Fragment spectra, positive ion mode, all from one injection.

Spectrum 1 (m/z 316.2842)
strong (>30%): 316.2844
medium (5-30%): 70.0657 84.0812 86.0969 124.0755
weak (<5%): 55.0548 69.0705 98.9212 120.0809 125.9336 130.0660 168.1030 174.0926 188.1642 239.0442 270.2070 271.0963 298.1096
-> The ion is C18H38NO3+. (p = 0.97). tR 2.9 min.
Peak assignments: 55.0548 C4H7+ | 69.0705 C5H9+ | 70.0657 C4H8N+ | 84.0812 C5H10N+ | 86.0969 C5H12N+ | 120.0809 C8H10N+ loss of C10H28O3 | 124.0755 C7H10NO+ loss of C11H28O2 | 188.1642 C10H22NO2+ loss of C8H16O | 316.2844 C18H38NO3+ precursor
Chance of each structure for C18H34O3 [M+NH4]+: FA 18:1+1O, CCCCCCCCC1OC1CCCCCCCC(=O)O (0.30) | other (0.70)

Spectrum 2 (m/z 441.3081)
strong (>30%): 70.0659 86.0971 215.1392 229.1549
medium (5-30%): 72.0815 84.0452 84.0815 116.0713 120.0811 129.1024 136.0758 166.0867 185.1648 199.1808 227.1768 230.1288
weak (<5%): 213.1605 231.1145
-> C22H41N4O5+; most likely C22H40N4O5 as [M+H]+. No structure assigned. (p = 0.97). tR 2.8 min.
Peak assignments: 70.0659 C4H8N+ | 72.0815 C4H10N+ | 84.0452 C4H6NO+ | 84.0815 C5H10N+ | 86.0971 C5H12N+ | 116.0713 C5H10NO2+ | 120.0811 C8H10N+ | 129.1024 C6H13N2O+ | 136.0758 C8H10NO+ | 166.0867 C9H12NO2+ | 185.1648 C10H21N2O+ | 199.1808 C11H23N2O+ | 213.1605 C11H21N2O2+ | 215.1392 C10H19N2O3+ | 227.1768 C12H23N2O2+ | 229.1549 C11H21N2O3+ | 230.1288 C13H16N3O+

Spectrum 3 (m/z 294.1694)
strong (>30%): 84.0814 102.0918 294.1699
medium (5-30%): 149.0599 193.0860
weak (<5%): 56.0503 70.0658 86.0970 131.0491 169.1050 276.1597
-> The ion is C16H24NO4+. (p = 1.00). tR 2.8 min.
Peak assignments: 84.0814 C5H10N+ | 102.0918 C5H12NO+ loss of C11H12O3 | 149.0599 C9H9O2+ loss of C7H15NO2 | 193.0860 C11H13O3+ loss of C5H11NO | 294.1699 C16H24NO4+ precursor

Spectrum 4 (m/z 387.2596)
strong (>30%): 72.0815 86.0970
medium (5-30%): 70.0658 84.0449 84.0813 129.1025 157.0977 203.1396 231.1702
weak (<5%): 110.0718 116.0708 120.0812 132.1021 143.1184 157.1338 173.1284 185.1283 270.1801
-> C18H35N4O5+; most likely C18H34N4O5 as [M+H]+. No structure assigned. Likely class: Polypeptides. (p = 0.96). tR 2.5 min.
Peak assignments: 70.0658 C4H8N+ | 72.0815 C4H10N+ | 84.0449 C4H6NO+ | 84.0813 C5H10N+ | 86.0970 C5H12N+ | 110.0718 C5H8N3+ | 116.0708 C5H10NO2+ | 120.0812 C8H10N+ | 129.1025 C6H13N2O+ | 132.1021 C6H14NO2+ | 143.1184 C7H15N2O+ | 157.0977 C7H13N2O2+ | 157.1338 C8H17N2O+ | 173.1284 C8H17N2O2+ | 185.1283 C9H17N2O2+ | 203.1396 C9H19N2O3+ loss of C9H16N2O2 | 231.1702 C11H23N2O3+ loss of C7H12N2O2

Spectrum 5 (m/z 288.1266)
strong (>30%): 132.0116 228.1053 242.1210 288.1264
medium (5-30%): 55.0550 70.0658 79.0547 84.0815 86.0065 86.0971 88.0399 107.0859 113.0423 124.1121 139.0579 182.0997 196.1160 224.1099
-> C13H22NO4S+; most likely C13H21NO4S as [M+H]+. No structure assigned. Likely class: Carboxylic acids and derivatives. (p = 0.88). tR 2.8 min.
Peak assignments: 55.0550 C4H7+ | 70.0658 C4H8N+ | 79.0547 C6H7+ | 84.0815 C5H10N+ | 86.0065 C3H4NS+ | 86.0971 C5H12N+ | 88.0399 C3H6NO2+ | 107.0859 C8H11+ loss of C5H11NO4S | 113.0423 C6H9S+ loss of C7H13NO4 | 124.1121 C8H14N+ loss of C5H8O4S | 132.0116 C4H6NO2S+ loss of C9H16O2 | 139.0579 C8H11S+ loss of C5H11NO4 | 182.0997 C10H16NS+ loss of C3H6O4 | 196.1160 C11H18NS+ loss of C2H4O4 | 224.1099 C12H18NOS+ loss of CH2O2 + H2O | 228.1053 C11H18NO2S+ loss of C2H4O2 | 242.1210 C12H20NO2S+ loss of CH2O2 | 288.1264 C13H22NO4S+ precursor

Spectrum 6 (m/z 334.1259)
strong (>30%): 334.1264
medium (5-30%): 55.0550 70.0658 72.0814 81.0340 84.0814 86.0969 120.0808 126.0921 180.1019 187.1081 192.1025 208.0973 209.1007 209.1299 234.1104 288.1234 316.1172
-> The ion is C15H21NNaO6+. This ion alone may not settle the call. (p = 0.97). tR 2.9 min.
Peak assignments: 55.0550 C4H7+ | 70.0658 C4H8N+ | 72.0814 C4H10N+ | 81.0340 C5H5O+ | 84.0814 C5H10N+ | 86.0969 C5H12N+ | 120.0808 C8H10N+ | 126.0921 C7H12NO+ | 180.1019 C10H14NO2+ loss of C5H7NaO4 | 192.1025 C11H14NO2+ loss of C4H7NaO4 | 208.0973 C11H14NO3+ loss of C4H7NaO3 | 234.1104 C11H17NNaO3+ loss of C4H4O3 | 316.1172 C15H19NNaO5+ loss of H2O | 334.1264 C15H21NNaO6+ precursor

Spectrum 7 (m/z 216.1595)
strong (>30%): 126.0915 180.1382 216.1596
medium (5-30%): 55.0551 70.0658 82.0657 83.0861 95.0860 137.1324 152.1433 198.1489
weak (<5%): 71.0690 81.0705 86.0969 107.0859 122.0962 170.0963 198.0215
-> The ion is C11H22NO3+. (p = 1.00). tR 2.5 min.
Peak assignments: 55.0551 C4H7+ loss of C7H15NO3 | 70.0658 C4H8N+ loss of C7H14O3 | 81.0705 C6H9+ loss of C5H13NO3 | 82.0657 C5H8N+ loss of C6H14O3 | 83.0861 C6H11+ loss of C5H11NO3 | 86.0969 C5H12N+ loss of C6H10O3 | 95.0860 C7H11+ loss of C4H11NO3 | 126.0915 C7H12NO+ loss of C4H10O2 | 137.1324 C10H17+ loss of CH5NO3 | 152.1433 C10H18N+ loss of CH2O2 + H2O | 180.1382 C11H18NO+ loss of 2 H2O | 198.1489 C11H20NO2+ loss of H2O | 216.1596 C11H22NO3+ precursor

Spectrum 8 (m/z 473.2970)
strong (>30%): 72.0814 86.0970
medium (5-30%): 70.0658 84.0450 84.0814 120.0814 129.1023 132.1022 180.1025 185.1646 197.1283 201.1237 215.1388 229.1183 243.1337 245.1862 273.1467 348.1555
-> C22H41N4O7+; most likely C22H40N4O7 as [M+H]+. No structure assigned. (p = 0.97). tR 2.8 min.
Peak assignments: 70.0658 C4H8N+ | 72.0814 C4H10N+ | 84.0450 C4H6NO+ | 84.0814 C5H10N+ | 86.0970 C5H12N+ | 120.0814 C8H10N+ | 129.1023 C6H13N2O+ | 132.1022 C6H14NO2+ | 180.1025 C10H14NO2+ | 185.1646 C10H21N2O+ | 197.1283 C10H17N2O2+ | 201.1237 C9H17N2O3+ | 215.1388 C10H19N2O3+ | 229.1183 C10H17N2O4+ | 243.1337 C11H19N2O4+ | 245.1862 C12H25N2O3+

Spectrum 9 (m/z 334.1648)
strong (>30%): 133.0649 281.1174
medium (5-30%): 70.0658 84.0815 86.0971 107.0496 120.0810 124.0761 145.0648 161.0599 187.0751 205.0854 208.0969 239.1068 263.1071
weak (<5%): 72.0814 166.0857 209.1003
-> C18H24NO5+; most likely C18H20O5 as [M+NH4]+. No structure assigned. (p = 0.97). tR 3.0 min.
Peak assignments: 107.0496 C7H7O+ | 133.0649 C9H9O+ | 145.0648 C10H9O+ loss of C8H15NO4 | 161.0599 C10H9O2+ loss of C8H15NO3 | 187.0751 C12H11O2+ loss of C6H13NO3 | 205.0854 C12H13O3+ loss of C6H11NO2 | 208.0969 C11H14NO3+ loss of C7H10O2 | 239.1068 C16H15O2+ loss of C2H9NO3 | 263.1071 C18H15O2+ loss of H9NO3 | 281.1174 C18H17O3+ loss of 2 H2O + NH3

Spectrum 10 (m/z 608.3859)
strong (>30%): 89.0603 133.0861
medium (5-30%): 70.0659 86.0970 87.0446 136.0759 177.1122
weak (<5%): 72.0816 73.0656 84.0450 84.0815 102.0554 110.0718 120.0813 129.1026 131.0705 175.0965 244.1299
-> The ion is C26H58NO14+. Likely class: Organooxygen compounds. (p = 0.99). tR 2.8 min.
Peak assignments: 87.0446 C4H7O2+ | 89.0603 C4H9O2+ | 133.0861 C6H13O3+ | 177.1122 C8H17O4+

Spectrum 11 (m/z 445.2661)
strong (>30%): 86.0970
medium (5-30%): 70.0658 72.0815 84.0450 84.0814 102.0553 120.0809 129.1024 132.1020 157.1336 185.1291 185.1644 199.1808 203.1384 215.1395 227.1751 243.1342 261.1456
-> C20H37N4O7+; most likely C20H36N4O7 as [M+H]+. No structure assigned. (p = 0.92). tR 2.4 min.
Peak assignments: 70.0658 C4H8N+ | 72.0815 C4H10N+ | 84.0450 C4H6NO+ | 84.0814 C5H10N+ | 86.0970 C5H12N+ | 102.0553 C4H8NO2+ | 120.0809 C8H10N+ | 129.1024 C6H13N2O+ | 132.1020 C6H14NO2+ | 157.1336 C8H17N2O+ | 185.1291 C9H17N2O2+ | 185.1644 C10H21N2O+ | 199.1808 C11H23N2O+ | 215.1395 C10H19N2O3+ | 227.1751 C12H23N2O2+ | 243.1342 C11H19N2O4+ | 261.1456 C11H21N2O5+ loss of C9H16N2O2
Chance of each structure for C20H36N4O7 [M+H]+: CCC(C)C(NC(=O)C(C)NC(=O)C(CCC(=O)O)NC(=O)C(N)CC(C)C)C(=O)O (in silico) (0.10) | other (0.90)

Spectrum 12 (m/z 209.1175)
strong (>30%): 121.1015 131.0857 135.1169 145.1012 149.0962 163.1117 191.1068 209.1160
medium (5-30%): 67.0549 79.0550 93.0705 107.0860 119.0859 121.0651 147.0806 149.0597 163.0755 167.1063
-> Level 3: C12H16O3 | [M+H]+ | 2-Methyl-3-methoxy-4-phenylbutyric acid or isomer | COC(Cc1ccccc1)C(C)C(=O)O. tR 2.5 min.
Peak assignments: 67.0549 C5H7+ loss of C7H10O3 | 79.0550 C6H7+ loss of C6H10O3 | 93.0705 C7H9+ loss of C5H8O3 | 107.0860 C8H11+ loss of C4H6O3 | 119.0859 C9H11+ loss of C3H6O3 | 121.1015 C9H13+ loss of C3H4O3 | 131.0857 C10H11+ loss of C2H6O3 | 135.1169 C10H15+ loss of C2H2O3 | 145.1012 C11H13+ loss of CH2O2 + H2O | 147.0806 C10H11O+ loss of C2H6O2 | 149.0597 C9H9O2+ loss of C3H8O | 149.0962 C10H13O+ loss of C2H4O2 | 163.0755 C10H11O2+ loss of C2H6O | 163.1117 C11H15O+ loss of CH2O2 | 167.1063 C10H15O2+ loss of C2H2O | 191.1068 C12H15O2+ loss of H2O | 209.1160 C12H17O3+ precursor

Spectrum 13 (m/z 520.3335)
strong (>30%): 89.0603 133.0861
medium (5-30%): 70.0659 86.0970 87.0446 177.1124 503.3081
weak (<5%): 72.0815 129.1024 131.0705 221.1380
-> The ion is C22H50NO12+. Likely class: Organooxygen compounds. (p = 0.98). tR 2.7 min.
Peak assignments: 87.0446 C4H7O2+ | 89.0603 C4H9O2+ | 133.0861 C6H13O3+ | 177.1124 C8H17O4+ | 503.3081 C22H47O12+ loss of NH3

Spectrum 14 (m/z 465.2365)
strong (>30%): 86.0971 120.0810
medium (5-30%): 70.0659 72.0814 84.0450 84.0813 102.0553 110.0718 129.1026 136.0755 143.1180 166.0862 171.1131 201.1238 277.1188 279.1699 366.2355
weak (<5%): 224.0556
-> C22H33N4O7+; most likely C22H32N4O7 as [M+H]+. No structure assigned. Likely class: Polypeptides. (p = 0.96). tR 2.8 min.
Peak assignments: 70.0659 C4H8N+ | 72.0814 C4H10N+ | 84.0450 C4H6NO+ | 84.0813 C5H10N+ | 86.0971 C5H12N+ | 102.0553 C4H8NO2+ | 110.0718 C5H8N3+ | 120.0810 C8H10N+ | 129.1026 C6H13N2O+ | 136.0755 C8H10NO+ | 143.1180 C7H15N2O+ | 166.0862 C9H12NO2+ | 171.1131 C8H15N2O2+ | 201.1238 C9H17N2O3+ | 224.0556 C10H10NO5+ | 277.1188 C14H17N2O4+ loss of C8H16N2O3 | 279.1699 C15H23N2O3+ loss of C7H10N2O4

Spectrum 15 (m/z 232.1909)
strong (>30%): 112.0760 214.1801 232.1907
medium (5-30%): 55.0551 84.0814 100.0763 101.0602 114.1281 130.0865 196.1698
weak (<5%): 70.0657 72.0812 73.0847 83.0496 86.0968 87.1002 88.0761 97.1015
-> C12H26NO3+; most likely C12H25NO3 as [M+H]+. No structure assigned. (p = 0.98). tR 2.5 min.
Peak assignments: 55.0551 C4H7+ loss of C8H19NO3 | 70.0657 C4H8N+ loss of C8H18O3 | 72.0812 C4H10N+ loss of C8H16O3 | 83.0496 C5H7O+ loss of C7H19NO2 | 84.0814 C5H10N+ loss of C7H16O3 | 86.0968 C5H12N+ loss of C7H14O3 | 88.0761 C4H10NO+ loss of C8H16O2 | 97.1015 C7H13+ loss of C5H13NO3 | 100.0763 C5H10NO+ loss of C7H16O2 | 101.0602 C5H9O2+ loss of C7H17NO | 112.0760 C6H10NO+ loss of C6H16O2 | 114.1281 C7H16N+ loss of C5H10O3 | 130.0865 C6H12NO2+ loss of C6H14O | 196.1698 C12H22NO+ loss of 2 H2O | 214.1801 C12H24NO2+ loss of H2O | 232.1907 C12H26NO3+ precursor

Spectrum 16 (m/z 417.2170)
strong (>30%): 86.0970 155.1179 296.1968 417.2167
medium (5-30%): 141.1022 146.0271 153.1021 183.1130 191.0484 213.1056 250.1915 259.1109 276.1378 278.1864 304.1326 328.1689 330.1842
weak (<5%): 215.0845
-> The ion is C18H33N4O5S+. (p = 0.99). tR 2.8 min.
Peak assignments: 86.0970 C5H12N+ | 141.1022 C7H13N2O+ | 146.0271 C5H8NO2S+ | 153.1021 C8H13N2O+ | 155.1179 C8H15N2O+ | 183.1130 C9H15N2O2+ | 191.0484 C6H11N2O3S+ | 213.1056 C10H17N2OS+ | 215.0845 C9H15N2O2S+ | 250.1915 C14H24N3O+ loss of C4H9NO4S | 259.1109 C11H19N2O3S+ loss of C7H14N2O2 | 276.1378 C11H22N3O3S+ loss of C7H11NO2 | 278.1864 C15H24N3O2+ loss of C3H9NO3S | 296.1968 C15H26N3O3+ loss of C3H7NO2S | 304.1326 C12H22N3O4S+ loss of C6H11NO | 328.1689 C15H26N3O3S+ loss of C3H7NO2 | 330.1842 C15H28N3O3S+ loss of C3H5NO2 | 417.2167 C18H33N4O5S+ precursor

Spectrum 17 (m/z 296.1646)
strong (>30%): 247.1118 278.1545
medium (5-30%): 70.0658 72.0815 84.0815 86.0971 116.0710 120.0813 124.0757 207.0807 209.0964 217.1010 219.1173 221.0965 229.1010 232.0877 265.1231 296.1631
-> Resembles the [M+H]+ spectrum of E-10-Hydroxynortriptyline (CNCCC=C1c2ccccc2CC(O)c2ccccc21, m/z 280.1696); the precursor differs by +O. 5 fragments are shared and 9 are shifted. That gives C19H21NO2 ([M+H]+). The link is tentative. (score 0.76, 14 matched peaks). tR 2.7 min.
Peak assignments: 70.0658 C4H8N+ | 84.0815 C5H10N+ | 207.0807 C15H11O+ loss of C4H11NO | 209.0964 C15H13O+ loss of C4H9NO | 219.1173 C17H15+ loss of C2H7NO2 | 221.0965 C16H13O+ loss of C3H9NO | 229.1010 C18H13+ loss of CH9NO2 | 247.1118 C18H15O+ loss of CH7NO | 278.1545 C19H20NO+ loss of H2O | 296.1631 C19H22NO2+ precursor

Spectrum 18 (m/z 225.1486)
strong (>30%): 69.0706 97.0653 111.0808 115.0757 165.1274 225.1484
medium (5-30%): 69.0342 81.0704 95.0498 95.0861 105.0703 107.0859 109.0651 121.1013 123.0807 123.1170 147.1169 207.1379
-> The ion is C13H21O3+. (p = 0.99). tR 3.0 min.
Peak assignments: 69.0342 C4H5O+ loss of C9H16O2 | 69.0706 C5H9+ loss of C8H12O3 | 81.0704 C6H9+ loss of C7H12O3 | 95.0498 C6H7O+ loss of C7H14O2 | 95.0861 C7H11+ loss of C6H10O3 | 97.0653 C6H9O+ loss of C7H12O2 | 105.0703 C8H9+ loss of C5H12O3 | 107.0859 C8H11+ loss of C5H10O3 | 109.0651 C7H9O+ loss of C6H12O2 | 111.0808 C7H11O+ loss of C6H10O2 | 115.0757 C6H11O2+ loss of C7H10O | 121.1013 C9H13+ loss of C4H8O3 | 123.0807 C8H11O+ loss of C5H10O2 | 123.1170 C9H15+ loss of C4H6O3 | 147.1169 C11H15+ loss of C2H6O3 | 165.1274 C11H17O+ loss of C2H4O2 | 207.1379 C13H19O2+ loss of H2O | 225.1484 C13H21O3+ precursor

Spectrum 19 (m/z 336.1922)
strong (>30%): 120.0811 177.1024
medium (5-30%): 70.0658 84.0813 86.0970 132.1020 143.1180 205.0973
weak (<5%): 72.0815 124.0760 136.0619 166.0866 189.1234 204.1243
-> C17H26N3O4+; most likely C17H25N3O4 as [M+H]+. No structure assigned. (p = 0.98). tR 2.7 min.
Peak assignments: 70.0658 C4H8N+ | 84.0813 C5H10N+ | 86.0970 C5H12N+ | 120.0811 C8H10N+ | 132.1020 C6H14NO2+ | 143.1180 C7H15N2O+ loss of C10H11NO3 | 166.0866 C9H12NO2+ loss of C8H14N2O2 | 177.1024 C10H13N2O+ loss of C7H13NO3 | 205.0973 C11H13N2O2+ loss of C6H13NO2
Chance of each structure for C17H25N3O4 [M+H]+: Gly-Phe-Leu, CC(C)CC(NC(=O)C(Cc1ccccc1)NC(=O)CN)C(=O)O (0.20) | Gly-Phe-Ile, CCC(C)C(NC(=O)C(Cc1ccccc1)NC(=O)CN)C(=O)O (0.06) | Phe-Gly-Leu, CC(C)CC(NC(=O)CNC(=O)C(N)Cc1ccccc1)C(=O)O (0.03) | other (0.71)

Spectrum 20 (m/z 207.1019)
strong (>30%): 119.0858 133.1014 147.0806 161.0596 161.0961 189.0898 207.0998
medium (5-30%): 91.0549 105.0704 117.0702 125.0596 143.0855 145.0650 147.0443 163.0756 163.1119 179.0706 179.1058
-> No annotation. tR 2.6 min.

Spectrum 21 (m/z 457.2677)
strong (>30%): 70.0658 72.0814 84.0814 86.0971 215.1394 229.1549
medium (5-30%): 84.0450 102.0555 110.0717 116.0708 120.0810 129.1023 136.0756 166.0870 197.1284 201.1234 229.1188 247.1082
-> C21H37N4O7+; most likely C21H36N4O7 as [M+H]+. No structure assigned. (p = 0.96). tR 2.4 min.
Peak assignments: 70.0658 C4H8N+ | 72.0814 C4H10N+ | 84.0450 C4H6NO+ | 84.0814 C5H10N+ | 86.0971 C5H12N+ | 102.0555 C4H8NO2+ | 110.0717 C5H8N3+ | 116.0708 C5H10NO2+ | 120.0810 C8H10N+ | 129.1023 C6H13N2O+ | 136.0756 C8H10NO+ | 166.0870 C9H12NO2+ | 197.1284 C10H17N2O2+ | 201.1234 C9H17N2O3+ | 215.1394 C10H19N2O3+ | 229.1188 C10H17N2O4+ | 229.1549 C11H21N2O3+ | 247.1082 C13H15N2O3+

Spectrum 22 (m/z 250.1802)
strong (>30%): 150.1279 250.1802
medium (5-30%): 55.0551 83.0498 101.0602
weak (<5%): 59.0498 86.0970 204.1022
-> The ion is C15H24NO2+. (p = 1.00). tR 2.7 min.
Peak assignments: 55.0551 C4H7+ loss of C11H17NO2 | 83.0498 C5H7O+ loss of C10H17NO | 101.0602 C5H9O2+ loss of C10H15N | 150.1279 C10H16N+ loss of C5H8O2 | 250.1802 C15H24NO2+ precursor

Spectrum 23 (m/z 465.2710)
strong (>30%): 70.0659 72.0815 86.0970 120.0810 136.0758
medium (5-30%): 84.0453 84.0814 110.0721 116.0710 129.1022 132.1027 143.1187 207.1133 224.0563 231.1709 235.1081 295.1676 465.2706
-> C23H37N4O6+; most likely C23H36N4O6 as [M+H]+. No structure assigned. (p = 0.94). tR 2.7 min.
Peak assignments: 70.0659 C4H8N+ | 72.0815 C4H10N+ | 84.0453 C4H6NO+ | 84.0814 C5H10N+ | 86.0970 C5H12N+ | 110.0721 C5H8N3+ | 116.0710 C5H10NO2+ | 120.0810 C8H10N+ | 129.1022 C6H13N2O+ | 132.1027 C6H14NO2+ | 136.0758 C8H10NO+ | 143.1187 C7H15N2O+ | 207.1133 C11H15N2O2+ | 224.0563 C10H10NO5+ | 231.1709 C11H23N2O3+ | 235.1081 C12H15N2O3+ | 465.2706 C23H37N4O6+ precursor

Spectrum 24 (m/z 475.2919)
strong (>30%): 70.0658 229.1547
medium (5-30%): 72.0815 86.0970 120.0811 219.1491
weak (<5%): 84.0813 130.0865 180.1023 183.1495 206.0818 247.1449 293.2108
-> C25H39N4O5+; most likely C25H38N4O5 as [M+H]+. No structure assigned. Likely class: Polypeptides. (p = 0.98). tR 3.1 min.
Peak assignments: 70.0658 C4H8N+ | 72.0815 C4H10N+ | 84.0813 C5H10N+ | 86.0970 C5H12N+ | 120.0811 C8H10N+ | 206.0818 C11H12NO3+ | 219.1491 C13H19N2O+ | 229.1547 C11H21N2O3+
Chance of each structure for C25H38N4O5 [M+H]+: CCC(C)C(NC(=O)C1CCCN1C(=O)C(Cc1ccccc1)NC(=O)C(N)C(C)C)C(=O)O (in silico) (0.08) | CC(C)CC(NC(=O)C1CCCN1C(=O)C(Cc1ccccc1)NC(=O)C(N)C(C)C)C(=O)O (in silico) (0.07) | other (0.85)

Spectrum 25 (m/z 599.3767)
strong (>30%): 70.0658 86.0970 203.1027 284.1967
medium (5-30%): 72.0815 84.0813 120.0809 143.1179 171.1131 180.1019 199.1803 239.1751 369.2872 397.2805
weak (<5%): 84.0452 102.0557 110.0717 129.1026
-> C28H51N6O8+; most likely C28H50N6O8 as [M+H]+. No structure assigned. Likely class: Polypeptides. (p = 0.97). tR 3.0 min.
Peak assignments: 70.0658 C4H8N+ | 72.0815 C4H10N+ | 84.0452 C4H6NO+ | 84.0813 C5H10N+ | 86.0970 C5H12N+ | 102.0557 C4H8NO2+ | 110.0717 C5H8N3+ | 120.0809 C8H10N+ | 143.1179 C7H15N2O+ | 171.1131 C8H15N2O2+ | 180.1019 C10H14NO2+ | 199.1803 C11H23N2O+ | 203.1027 C8H15N2O4+ | 239.1751 C13H23N2O2+ | 284.1967 C14H26N3O3+ | 369.2872 C19H37N4O3+

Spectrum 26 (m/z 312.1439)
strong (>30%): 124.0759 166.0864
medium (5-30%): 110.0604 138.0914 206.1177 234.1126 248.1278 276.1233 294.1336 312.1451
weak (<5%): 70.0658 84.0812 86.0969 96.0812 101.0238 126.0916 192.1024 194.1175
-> The ion is C15H22NO6+. (p = 0.99). tR 2.9 min.
Peak assignments: 96.0812 C6H10N+ | 110.0604 C6H8NO+ | 124.0759 C7H10NO+ loss of C8H12O5 | 138.0914 C8H12NO+ loss of C7H10O5 | 166.0864 C9H12NO2+ loss of C6H10O4 | 206.1177 C12H16NO2+ loss of C3H6O4 | 234.1126 C13H16NO3+ loss of C2H6O3 | 248.1278 C14H18NO3+ loss of CH2O2 + H2O | 276.1233 C15H18NO4+ loss of 2 H2O | 294.1336 C15H20NO5+ loss of H2O | 312.1451 C15H22NO6+ precursor

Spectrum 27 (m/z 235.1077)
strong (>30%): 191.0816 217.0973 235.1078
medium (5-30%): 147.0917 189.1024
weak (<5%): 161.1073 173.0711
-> The ion is C12H15N2O3+. (p = 1.00). tR 2.7 min.
Peak assignments: 147.0917 C9H11N2+ loss of C3H4O3 | 161.1073 C10H13N2+ loss of C2H2O3 | 173.0711 C10H9N2O+ loss of C2H6O2 | 189.1024 C11H13N2O+ loss of CH2O2 | 191.0816 C10H11N2O2+ loss of C2H4O | 217.0973 C12H13N2O2+ loss of H2O | 235.1078 C12H15N2O3+ precursor

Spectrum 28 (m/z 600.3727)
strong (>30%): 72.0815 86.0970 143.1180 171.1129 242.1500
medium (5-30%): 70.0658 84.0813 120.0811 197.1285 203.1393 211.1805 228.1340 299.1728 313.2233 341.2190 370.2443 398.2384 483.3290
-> C27H50N7O8+; most likely C27H49N7O8 as [M+H]+. No structure assigned. (p = 0.91). tR 2.8 min.
Peak assignments: 70.0658 C4H8N+ | 72.0815 C4H10N+ | 84.0813 C5H10N+ | 86.0970 C5H12N+ | 120.0811 C8H10N+ | 143.1180 C7H15N2O+ | 171.1129 C8H15N2O2+ | 197.1285 C10H17N2O2+ | 203.1393 C9H19N2O3+ | 211.1805 C12H23N2O+ | 228.1340 C10H18N3O3+ | 242.1500 C11H20N3O3+ | 299.1728 C13H23N4O4+ | 313.2233 C15H29N4O3+ | 483.3290 C23H43N6O5+ loss of C4H7NO3

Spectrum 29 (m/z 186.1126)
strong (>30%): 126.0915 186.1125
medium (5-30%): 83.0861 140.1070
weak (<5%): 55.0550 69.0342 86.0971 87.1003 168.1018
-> Level 3: related to the [M+H]+ ion of Levetiracetam acid, CCC(C(=O)O)N1CCCC1=O, with +CH2 (+14.0157 Da). (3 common, 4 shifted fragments) Formula C9H15NO3, [M+H]+. Likely change: one more CH2 (methylated form or homolog). The scaffold is a hypothesis. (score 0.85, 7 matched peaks). tR 2.5 min.
Peak assignments: 55.0550 C4H7+ loss of C5H9NO3 | 69.0342 C4H5O+ loss of C5H11NO2 | 126.0915 C7H12NO+ loss of C2H4O2 | 140.1070 C8H14NO+ loss of CH2O2 | 168.1018 C9H14NO2+ loss of H2O | 186.1125 C9H16NO3+ precursor

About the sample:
Species: Homo sapiens
Instrument: Q Exactive
Sample: material: feces; clinical group: rheumatoid arthritis; treatment: anti-inflammatory diet; time: visit T2; method: C18 reverse phase, ESI positive, Q Exactive; extract: methanol-water (1:1)
Project: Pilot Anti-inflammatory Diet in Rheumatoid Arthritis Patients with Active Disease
